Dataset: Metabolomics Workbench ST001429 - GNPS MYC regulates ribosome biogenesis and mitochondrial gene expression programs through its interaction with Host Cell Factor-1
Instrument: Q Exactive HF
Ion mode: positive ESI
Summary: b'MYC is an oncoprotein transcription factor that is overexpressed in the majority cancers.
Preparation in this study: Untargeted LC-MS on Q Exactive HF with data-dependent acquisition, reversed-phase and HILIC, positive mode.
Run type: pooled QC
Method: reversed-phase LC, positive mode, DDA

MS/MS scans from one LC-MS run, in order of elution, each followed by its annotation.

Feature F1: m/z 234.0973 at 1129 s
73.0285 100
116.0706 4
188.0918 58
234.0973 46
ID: Composition C9H16NO6+; not identified further.
Assigned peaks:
73.0285 C3H5O2+
188.0918 C8H14NO4+ loss of CH2O2
234.0973 precursor
Candidates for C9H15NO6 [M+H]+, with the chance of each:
2-[bis(2-formyloxyethyl)amino]ethyl formate, O=COCCN(CCOC=O)CCOC=O (0.42)
3-[bis(2-formyloxyethyl)amino]propanoic acid, O=COCCN(CCOC=O)CCC(=O)O (0.05)
3-[bis(2-carboxyethyl)amino]propanoic acid, O=C(O)CCN(CCC(=O)O)CCC(=O)O (0.04)
not listed (0.49)

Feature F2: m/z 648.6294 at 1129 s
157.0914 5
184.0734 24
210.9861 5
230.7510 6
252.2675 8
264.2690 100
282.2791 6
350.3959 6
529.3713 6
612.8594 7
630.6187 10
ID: [M+H]+ of Cer 18:1;O2/24:1, C42H81NO3 (rule-based lipid annotation).
Assigned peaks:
264.2690 C18H34N+
282.2791 C18H36NO+
630.6187 C42H80NO2+ loss of H2O

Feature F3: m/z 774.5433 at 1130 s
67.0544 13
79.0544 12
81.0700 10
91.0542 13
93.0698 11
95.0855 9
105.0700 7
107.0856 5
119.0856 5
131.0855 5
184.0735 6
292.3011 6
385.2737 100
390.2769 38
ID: Composition C45H77NO7P+; not identified further.
Assigned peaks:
67.0544 C5H7+
79.0544 C6H7+
81.0700 C6H9+
91.0542 C7H7+
93.0698 C7H9+
95.0855 C7H11+
105.0700 C8H9+
107.0856 C8H11+
119.0856 C9H11+
131.0855 C10H11+
184.0735 C5H15NO4P+
292.3011 C20H38N+
385.2737 C25H37O3+
390.2769 C20H41NO4P+

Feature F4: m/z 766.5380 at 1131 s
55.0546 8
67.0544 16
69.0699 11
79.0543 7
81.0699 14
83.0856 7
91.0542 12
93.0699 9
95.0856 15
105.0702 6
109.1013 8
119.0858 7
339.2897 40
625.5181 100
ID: Lipid: PE 38:5 (C43H76NO8P, [M+H]+).
Assigned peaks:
55.0546 C4H7+
67.0544 C5H7+
69.0699 C5H9+
79.0543 C6H7+
81.0699 C6H9+
83.0856 C6H11+
91.0542 C7H7+
93.0699 C7H9+
95.0856 C7H11+
105.0702 C8H9+
109.1013 C8H13+
119.0858 C9H11+
339.2897 C21H39O3+

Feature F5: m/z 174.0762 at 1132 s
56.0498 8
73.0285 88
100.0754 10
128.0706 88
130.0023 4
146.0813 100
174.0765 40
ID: Composition C7H12NO4+; not identified further.
Assigned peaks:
56.0498 C3H6N+
73.0285 C3H5O2+
100.0754 C5H10NO+ loss of C2H2O3
128.0706 C6H10NO2+ loss of CH2O2
146.0813 C6H12NO3+ loss of CO
174.0765 precursor

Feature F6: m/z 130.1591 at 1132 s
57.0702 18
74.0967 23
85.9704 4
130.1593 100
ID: Composition C8H20N+; not identified further.
Assigned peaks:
57.0702 C4H9+ loss of C4H11N
74.0967 C4H12N+ loss of C4H8
130.1593 precursor

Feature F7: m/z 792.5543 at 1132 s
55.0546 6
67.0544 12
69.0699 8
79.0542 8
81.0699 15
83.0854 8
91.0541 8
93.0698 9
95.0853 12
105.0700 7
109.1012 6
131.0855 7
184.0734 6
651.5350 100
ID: Composition C45H79NO8P+; not identified further.
Assigned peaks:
55.0546 C4H7+
67.0544 C5H7+
69.0699 C5H9+
79.0542 C6H7+
81.0699 C6H9+
83.0854 C6H11+
91.0541 C7H7+
93.0698 C7H9+
95.0853 C7H11+
105.0700 C8H9+
109.1012 C8H13+
131.0855 C10H11+
184.0734 C5H15NO4P+
651.5350 C43H71O4+

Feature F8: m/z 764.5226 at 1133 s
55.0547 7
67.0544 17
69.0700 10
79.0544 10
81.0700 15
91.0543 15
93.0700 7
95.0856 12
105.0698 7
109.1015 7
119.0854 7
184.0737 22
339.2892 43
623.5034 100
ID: Composition C43H75NO8P+; not identified further.
Assigned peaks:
55.0547 C4H7+
67.0544 C5H7+
69.0700 C5H9+
79.0544 C6H7+
81.0700 C6H9+
91.0543 C7H7+
93.0700 C7H9+
95.0856 C7H11+
105.0698 C8H9+
109.1015 C8H13+
119.0854 C9H11+
184.0737 C5H15NO4P+
339.2892 C21H39O3+
623.5034 C41H67O4+

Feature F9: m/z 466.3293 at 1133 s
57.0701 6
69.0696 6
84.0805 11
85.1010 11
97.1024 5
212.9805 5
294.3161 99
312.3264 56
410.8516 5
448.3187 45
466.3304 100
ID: Ion C23H49NO6P+, likely [M+H]+ of C23H48NO6P; structure open.
Assigned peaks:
57.0701 C4H9+
69.0696 C5H9+
84.0805 C5H10N+
85.1010 C6H13+
294.3161 C20H40N+
312.3264 C20H42NO+
448.3187 C23H47NO5P+ loss of H2O
466.3304 precursor

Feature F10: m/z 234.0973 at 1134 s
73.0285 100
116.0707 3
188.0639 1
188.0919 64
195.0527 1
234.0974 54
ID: Composition C9H16NO6+; not identified further.
Assigned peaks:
73.0285 C3H5O2+
188.0919 C8H14NO4+ loss of CH2O2
234.0974 precursor
Candidates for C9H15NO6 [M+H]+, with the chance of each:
2-[bis(2-formyloxyethyl)amino]ethyl formate, O=COCCN(CCOC=O)CCOC=O (0.42)
3-[bis(2-formyloxyethyl)amino]propanoic acid, O=COCCN(CCOC=O)CCC(=O)O (0.05)
3-[bis(2-carboxyethyl)amino]propanoic acid, O=C(O)CCN(CCC(=O)O)CCC(=O)O (0.04)
not listed (0.49)

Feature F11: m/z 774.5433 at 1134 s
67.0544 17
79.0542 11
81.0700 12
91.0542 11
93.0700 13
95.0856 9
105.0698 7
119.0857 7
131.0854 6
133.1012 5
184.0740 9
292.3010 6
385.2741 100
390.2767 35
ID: Composition C45H77NO7P+; not identified further.
Assigned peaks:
67.0544 C5H7+
79.0542 C6H7+
81.0700 C6H9+
91.0542 C7H7+
93.0700 C7H9+
95.0856 C7H11+
105.0698 C8H9+
119.0857 C9H11+
131.0854 C10H11+
133.1012 C10H13+
184.0740 C5H15NO4P+
292.3010 C20H38N+
385.2741 C25H37O3+
390.2767 C20H41NO4P+

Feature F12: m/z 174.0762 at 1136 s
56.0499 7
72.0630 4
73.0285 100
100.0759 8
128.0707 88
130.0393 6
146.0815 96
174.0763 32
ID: Composition C7H12NO4+; not identified further.
Assigned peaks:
56.0499 C3H6N+
73.0285 C3H5O2+
100.0759 C5H10NO+ loss of C2H2O3
128.0707 C6H10NO2+ loss of CH2O2
146.0815 C6H12NO3+ loss of CO
174.0763 precursor
